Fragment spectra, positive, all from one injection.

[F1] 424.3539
424.353:100[C24H46N3O3+ precursor] 158.092:91[C6H12N3O2+] 141.065:35[C6H9N2O2+] 113.072:25[C5H9N2O+] 130.097:15[C5H12N3O+] 310.311:5[C20H40NO+] 159.095:4 171.077:4[C7H11N2O3+] 97.101:3 142.070:3 160.098:2 149.060:2
The ion is C24H46N3O3+. Retention time: 7.2 min.

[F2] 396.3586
396.359:100[C23H46N3O2+ precursor] 113.071:61[C5H9N2O+] 130.097:54[C5H12N3O+] 310.312:3 131.099:3 129.066:2[C5H9N2O2+] 114.073:2
Likely formula C23H45N3O2 ([M+H]+, ion C23H46N3O2+). Retention time: 7.2 min.
Chance of each structure for C23H45N3O2 [M+H]+: CCCCCCCCCCCCCCCCCC(=O)NCCN1CCNC1=O (in silico): 0.20; not listed: 0.80

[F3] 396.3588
396.359:100[C23H46N3O2+ precursor] 130.097:64[C5H12N3O+] 113.071:58[C5H9N2O+] 310.312:4 131.100:3 129.065:3[C5H9N2O2+] 114.076:2
Likely formula C23H45N3O2 ([M+H]+, ion C23H46N3O2+). Retention time: 7.2 min.
Chance of each structure for C23H45N3O2 [M+H]+: CCCCCCCCCCCCCCCCCC(=O)NCCN1CCNC1=O (in silico): 0.20; not listed: 0.80

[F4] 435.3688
435.368:100[C24H51O6+ precursor] 89.060:98 133.085:69 239.148:56[C10H23O6+] 177.113:38 85.101:13[C6H13+] 285.278:12 197.226:9[C14H29+] 97.100:9[C7H13+] 141.164:8[C10H21+] 113.131:7 151.098:6 127.149:6 240.149:5 241.252:5 329.303:5 195.124:4 221.136:4
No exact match. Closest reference: Laureth-5, CCCCCCCCCCCCOCCOCCOCCOCCOCCO ([M+H]+ 407.3367), shifted by +28.0313 (+C2H4). Ion C24H51O6+, neutral C24H50O6. Suggests C2H4 more (chain two carbons longer, or two methyls). Treat the relationship as a lead only. Retention time: 7.2 min.

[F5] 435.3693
435.368:100[C24H51O6+ precursor] 89.060:77 133.086:66 239.149:52[C10H23O6+] 177.113:24 285.278:11[C18H37O2+] 151.097:9[C6H15O4+] 197.224:8 85.102:7[C6H13+] 113.134:6 99.117:6[C7H15+] 141.163:6[C10H21+] 241.250:6 134.089:6 90.063:5 240.153:5 221.138:5 127.147:4[C9H19+]
Likely formula C24H50O6 ([M+H]+, ion C24H51O6+). Likely class: Organooxygen compounds. Retention time: 7.2 min.
Chance of each structure for C24H50O6 [M+H]+: CCCCCCCCCCCCCCOCCOCCOCCOCCOCCO: 0.47; not listed: 0.53

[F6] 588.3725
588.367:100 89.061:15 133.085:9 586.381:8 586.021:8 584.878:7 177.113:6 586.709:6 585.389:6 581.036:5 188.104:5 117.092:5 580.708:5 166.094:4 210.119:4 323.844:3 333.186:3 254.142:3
No confident match or formula. Retention time: 7.2 min.

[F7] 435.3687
435.369:100[C24H51O6+ precursor] 89.060:67 239.149:64[C10H23O6+] 133.086:63 177.112:22 285.278:13 85.102:11 99.118:7[C7H15+] 195.123:6[C8H19O5+] 141.164:6[C10H21+] 240.150:5 113.132:5[C8H17+] 151.098:5 197.225:5 329.304:5 127.147:4[C9H19+] 347.319:4 391.349:4
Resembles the [M+H]+ spectrum of Laureth-5 (CCCCCCCCCCCCOCCOCCOCCOCCOCCO, m/z 407.3367); the precursor differs by +C2H4. That gives C24H50O6 ([M+H]+). Reads as C2H4 more (chain two carbons longer, or two methyls). Treat the relationship as a lead only. Retention time: 7.1 min.
